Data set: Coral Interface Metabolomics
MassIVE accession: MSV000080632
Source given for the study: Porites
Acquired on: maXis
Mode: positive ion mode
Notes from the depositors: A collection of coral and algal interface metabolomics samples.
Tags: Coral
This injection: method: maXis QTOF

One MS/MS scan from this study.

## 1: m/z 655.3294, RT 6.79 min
[159.0885, 122]
[223.0942, 294] <C10H16NaO4+>
[225.1457, 122] <C11H22NaO3+>
[269.1100, 122]
[285.1645, 123] <C22H21+>
[321.0970, 144] <C16H17O7+>
[323.1475, 270]
[337.1628, 306]
[338.1675, 169] <C25H22O+•>
[341.1578, 374]
[344.3389, 114]
[373.2273, 118]
[437.2151, 465]
[438.2259, 211] <C23H34O8+•>
[441.2086, 367] <C20H34NaO9+>
[447.2284, 123]
[480.1178, 110]
[480.2920, 110]
[525.9282, 122]
[537.2596, 232]
[541.2694, 146]
[655.3317, 999] <precursor>
What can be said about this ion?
Composition C31H52NaO13+; not identified further.
Ranked candidates for C31H52O13 [M+Na]+: COC(=O)C(OC(=O)C(OC(=O)C(OC(=O)C(OC(=O)C(OC(=O)C(O)C(C)C)C(C)C)C(C)C)C(C)C)C(C)C)C(C)C, p=0.20; something else, p=0.80
